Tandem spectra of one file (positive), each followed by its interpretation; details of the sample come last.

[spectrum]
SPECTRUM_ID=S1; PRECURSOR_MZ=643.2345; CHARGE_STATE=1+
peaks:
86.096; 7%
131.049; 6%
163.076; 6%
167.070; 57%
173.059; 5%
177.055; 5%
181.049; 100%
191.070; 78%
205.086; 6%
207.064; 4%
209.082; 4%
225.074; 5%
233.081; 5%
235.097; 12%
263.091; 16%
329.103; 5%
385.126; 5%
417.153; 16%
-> Formula C33H38O13, ion [M+H]+. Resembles HDPP-syringaresinol (COc1cc(C(=O)C(CO)Oc2c(OC)cc(C3OCC4C(c5cc(OC)c(O)c(OC)c5)OCC34)cc2OC)cc(OC)c1O) but not peak for peak; possibly an isomer. Retention time: 3.8 min.
Assigned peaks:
131.049 C9H7O+
163.076 C10H11O2+
167.070 C9H11O3+
173.059 C11H9O2+
181.049 C9H9O4+
191.070 C11H11O3+
205.086 C12H13O3+
209.082 C11H13O4+
233.081 C13H13O4+
235.097 C13H15O4+
263.091 C14H15O5+
385.126 C21H21O7+
417.153 C22H25O8+

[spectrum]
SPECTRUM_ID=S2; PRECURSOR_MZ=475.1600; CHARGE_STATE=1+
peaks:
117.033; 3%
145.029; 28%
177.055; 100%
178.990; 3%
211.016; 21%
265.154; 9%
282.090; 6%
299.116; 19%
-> Unknown. Retention time: 3.6 min.

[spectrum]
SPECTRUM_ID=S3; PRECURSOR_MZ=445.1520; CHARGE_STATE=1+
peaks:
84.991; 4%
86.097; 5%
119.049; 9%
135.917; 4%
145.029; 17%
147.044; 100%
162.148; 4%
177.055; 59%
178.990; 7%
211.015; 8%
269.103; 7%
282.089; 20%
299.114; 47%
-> Not annotated. Retention time: 3.6 min.

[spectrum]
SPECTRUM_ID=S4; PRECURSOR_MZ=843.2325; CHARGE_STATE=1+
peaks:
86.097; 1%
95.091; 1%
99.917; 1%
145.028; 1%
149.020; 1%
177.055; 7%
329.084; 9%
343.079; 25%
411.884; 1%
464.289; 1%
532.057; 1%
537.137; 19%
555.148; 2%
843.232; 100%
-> Smiglaside C (Not validated), COc1cc(C=CC(=O)OCC2OC(CO)(OC3OC(COC(C)=O)C(OC(C)=O)C(O)C3OC(C)=O)C(OC(=O)C=Cc3ccc(O)c(OC)c3)C2O)ccc1O or a close isomer (C38H44O20, [M+Na]+). Likely class: Carboxylic acids and derivatives. Retention time: 3.8 min.
Structure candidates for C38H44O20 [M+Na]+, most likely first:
Smiglaside C (Not validated), COc1cc(C=CC(=O)OCC2OC(CO)(OC3OC(COC(C)=O)C(OC(C)=O)C(O)C3OC(C)=O)C(OC(=O)C=Cc3ccc(O)c(OC)c3)C2O)ccc1O 42%
COc1cc(C=CC(=O)OCC2OC(COC(C)=O)(OC3OC(COC(C)=O)C(O)C(O)C3OC(C)=O)C(OC(=O)C=Cc3ccc(O)c(OC)c3)C2O)ccc1O 4%
something else 54%
Assigned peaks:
145.028 C9H5O2+
149.020 C6H6NaO3+
177.055 C10H9O3+
329.084 C12H18NaO9+
343.079 C16H16NaO7+
843.232 C38H44NaO20+ precursor

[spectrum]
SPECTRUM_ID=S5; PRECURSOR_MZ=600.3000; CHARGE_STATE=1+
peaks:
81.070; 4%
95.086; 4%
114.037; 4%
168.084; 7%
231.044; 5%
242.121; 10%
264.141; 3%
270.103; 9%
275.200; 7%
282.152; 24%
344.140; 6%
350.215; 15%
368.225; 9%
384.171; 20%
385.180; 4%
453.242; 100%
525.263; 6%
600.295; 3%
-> Unassigned. Retention time: 3.9 min.

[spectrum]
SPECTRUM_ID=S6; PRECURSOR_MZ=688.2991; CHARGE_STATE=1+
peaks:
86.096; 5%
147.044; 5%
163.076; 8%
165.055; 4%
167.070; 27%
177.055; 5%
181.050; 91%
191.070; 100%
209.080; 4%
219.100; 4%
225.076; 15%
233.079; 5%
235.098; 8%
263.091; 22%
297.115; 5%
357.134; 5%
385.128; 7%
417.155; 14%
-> Likely formula C35H42O13 ([M+NH4]+, ion C35H46NO13+). Likely class: Furanoid lignans. Retention time: 3.7 min.
Assigned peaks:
147.044 C9H7O2+
163.076 C10H11O2+
165.055 C9H9O3+
167.070 C9H11O3+
177.055 C10H9O3+
181.050 C9H9O4+
191.070 C11H11O3+
209.080 C11H13O4+
219.100 C13H15O3+
225.076 C11H13O5+
235.098 C13H15O4+
263.091 C14H15O5+
357.134 C20H21O6+
385.128 C21H21O7+
417.155 C22H25O8+

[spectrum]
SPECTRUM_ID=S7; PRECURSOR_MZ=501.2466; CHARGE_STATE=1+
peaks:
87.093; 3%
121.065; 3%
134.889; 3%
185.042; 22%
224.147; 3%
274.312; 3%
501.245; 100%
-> No annotation. Retention time: 4.1 min.

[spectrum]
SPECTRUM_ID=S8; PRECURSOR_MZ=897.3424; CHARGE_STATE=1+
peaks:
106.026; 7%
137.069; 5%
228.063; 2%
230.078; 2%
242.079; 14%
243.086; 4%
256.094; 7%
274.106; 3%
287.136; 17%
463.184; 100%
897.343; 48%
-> Unassigned. Retention time: 3.8 min.

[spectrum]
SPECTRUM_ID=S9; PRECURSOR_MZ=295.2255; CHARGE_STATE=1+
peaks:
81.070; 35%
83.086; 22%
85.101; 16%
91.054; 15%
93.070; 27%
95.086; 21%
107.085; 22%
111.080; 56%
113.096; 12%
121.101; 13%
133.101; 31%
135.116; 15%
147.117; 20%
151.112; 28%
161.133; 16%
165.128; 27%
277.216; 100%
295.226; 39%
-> Ion formula C18H31O3+; adduct and structure open. May be an in-source fragment. Retention time: 4.0 min.
Assigned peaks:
81.070 C6H9+
83.086 C6H11+
85.101 C6H13+
91.054 C7H7+
93.070 C7H9+
95.086 C7H11+
107.085 C8H11+
111.080 C7H11O+
113.096 C7H13O+
121.101 C9H13+
133.101 C10H13+
135.116 C10H15+
147.117 C11H15+
151.112 C10H15O+
161.133 C12H17+
165.128 C11H17O+
277.216 C18H29O2+ (loss of H2O)
295.226 C18H31O3+ precursor

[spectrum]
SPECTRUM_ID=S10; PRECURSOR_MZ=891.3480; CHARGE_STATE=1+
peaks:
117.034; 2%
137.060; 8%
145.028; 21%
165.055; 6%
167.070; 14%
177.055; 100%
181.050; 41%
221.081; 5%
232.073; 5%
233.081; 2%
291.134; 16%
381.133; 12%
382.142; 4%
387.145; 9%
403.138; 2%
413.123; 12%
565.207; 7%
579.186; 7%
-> Not annotated. Retention time: 3.6 min.

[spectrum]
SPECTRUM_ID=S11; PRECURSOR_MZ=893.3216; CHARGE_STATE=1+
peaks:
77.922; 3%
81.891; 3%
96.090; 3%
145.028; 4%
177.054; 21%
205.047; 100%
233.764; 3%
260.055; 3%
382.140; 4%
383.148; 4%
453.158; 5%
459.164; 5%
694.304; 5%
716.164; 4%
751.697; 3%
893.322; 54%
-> Not annotated. Retention time: 3.6 min.

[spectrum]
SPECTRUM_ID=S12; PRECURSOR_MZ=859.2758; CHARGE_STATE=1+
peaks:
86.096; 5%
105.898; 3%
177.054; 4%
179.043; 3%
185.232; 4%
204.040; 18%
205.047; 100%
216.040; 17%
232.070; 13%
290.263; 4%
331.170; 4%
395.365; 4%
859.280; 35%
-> No annotation. Retention time: 4.0 min.

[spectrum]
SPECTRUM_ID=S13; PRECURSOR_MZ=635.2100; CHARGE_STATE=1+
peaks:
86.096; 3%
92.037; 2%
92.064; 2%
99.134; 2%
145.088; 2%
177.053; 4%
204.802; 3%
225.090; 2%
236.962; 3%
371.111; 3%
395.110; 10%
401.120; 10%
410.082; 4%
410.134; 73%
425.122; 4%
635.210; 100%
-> No confident match or formula. Retention time: 3.7 min.

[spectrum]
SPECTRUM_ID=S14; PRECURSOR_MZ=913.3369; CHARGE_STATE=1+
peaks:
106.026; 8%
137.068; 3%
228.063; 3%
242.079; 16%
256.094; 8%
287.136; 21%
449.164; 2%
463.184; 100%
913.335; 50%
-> No annotation. Retention time: 3.6 min.

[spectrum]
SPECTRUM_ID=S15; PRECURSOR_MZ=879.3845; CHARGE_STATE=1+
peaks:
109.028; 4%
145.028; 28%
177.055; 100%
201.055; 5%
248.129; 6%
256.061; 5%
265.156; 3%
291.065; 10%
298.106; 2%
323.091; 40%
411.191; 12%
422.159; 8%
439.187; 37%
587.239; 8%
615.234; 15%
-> Not annotated. Retention time: 3.6 min.

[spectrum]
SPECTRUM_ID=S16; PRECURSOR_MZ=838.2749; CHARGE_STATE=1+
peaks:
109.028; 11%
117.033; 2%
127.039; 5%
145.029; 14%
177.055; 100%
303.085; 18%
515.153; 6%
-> Smiglaside C (Not validated), COc1cc(C=CC(=O)OCC2OC(CO)(OC3OC(COC(C)=O)C(OC(C)=O)C(O)C3OC(C)=O)C(OC(=O)C=Cc3ccc(O)c(OC)c3)C2O)ccc1O or a close isomer (C38H44O20, [M+NH4]+). Retention time: 3.8 min.
Structure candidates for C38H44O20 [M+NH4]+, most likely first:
Smiglaside C (Not validated), COc1cc(C=CC(=O)OCC2OC(CO)(OC3OC(COC(C)=O)C(OC(C)=O)C(O)C3OC(C)=O)C(OC(=O)C=Cc3ccc(O)c(OC)c3)C2O)ccc1O 35%
COc1cc(C=CC(=O)OCC2OC(COC(C)=O)(OC3OC(COC(C)=O)C(O)C(O)C3O)C(OC(=O)C=Cc3ccc(O)c(OC)c3)C2OC(C)=O)ccc1O 3%
something else 62%
Assigned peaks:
109.028 C6H5O2+
127.039 C6H7O3+
145.029 C9H5O2+
177.055 C10H9O3+
303.085 C16H15O6+
515.153 C26H27O11+

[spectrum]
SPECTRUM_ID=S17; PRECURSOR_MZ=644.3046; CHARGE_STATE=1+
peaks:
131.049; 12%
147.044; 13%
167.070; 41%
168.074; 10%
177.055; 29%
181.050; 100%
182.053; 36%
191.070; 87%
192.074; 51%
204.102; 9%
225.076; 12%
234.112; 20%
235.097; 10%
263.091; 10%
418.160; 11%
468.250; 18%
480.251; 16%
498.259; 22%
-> Unassigned. Retention time: 3.6 min.

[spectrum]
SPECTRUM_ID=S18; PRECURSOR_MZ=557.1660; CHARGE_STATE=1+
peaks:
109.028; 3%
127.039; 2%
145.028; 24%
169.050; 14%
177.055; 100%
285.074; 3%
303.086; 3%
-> Ion formula C28H29O12+; adduct and structure open. Likely class: Cinnamic acids and derivatives. Retention time: 3.9 min.
Assigned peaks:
145.028 C9H5O2+
169.050 C8H9O4+
177.055 C10H9O3+

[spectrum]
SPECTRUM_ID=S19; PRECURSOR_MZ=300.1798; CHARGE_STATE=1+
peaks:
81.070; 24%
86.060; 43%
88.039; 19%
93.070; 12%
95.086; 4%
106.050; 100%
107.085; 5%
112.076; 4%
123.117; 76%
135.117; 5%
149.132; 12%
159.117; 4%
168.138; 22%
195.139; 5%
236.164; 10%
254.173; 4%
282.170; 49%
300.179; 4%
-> Ion formula C15H26NO5+; adduct and structure open. Likely class: Carboxylic acids and derivatives. Retention time: 3.6 min.
Assigned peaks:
81.070 C6H9+
86.060 C4H8NO+
88.039 C3H6NO2+
93.070 C7H9+
95.086 C7H11+
106.050 C3H8NO3+
107.085 C8H11+
112.076 C6H10NO+
123.117 C9H15+
135.117 C10H15+
149.132 C11H17+
168.138 C10H18NO+
195.139 C12H19O2+
236.164 C14H22NO2+ (loss of CH2O2 + H2O)
282.170 C15H24NO4+ (loss of H2O)
300.179 C15H26NO5+ precursor

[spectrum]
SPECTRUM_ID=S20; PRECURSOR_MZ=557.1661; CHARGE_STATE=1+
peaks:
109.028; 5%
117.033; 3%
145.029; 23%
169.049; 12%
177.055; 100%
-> Ion formula C28H29O12+; adduct and structure open. Likely class: Cinnamic acids and derivatives. Retention time: 3.6 min.
Assigned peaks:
109.028 C6H5O2+
145.029 C9H5O2+
169.049 C8H9O4+
177.055 C10H9O3+

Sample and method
Source: Zea mays, Bacillus subtilis
Instrument: Q-Exactive
Preparation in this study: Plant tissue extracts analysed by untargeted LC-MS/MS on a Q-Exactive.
This injection: material: seed; time: time point T3
Data set: Corn Time Laps II
Keywords: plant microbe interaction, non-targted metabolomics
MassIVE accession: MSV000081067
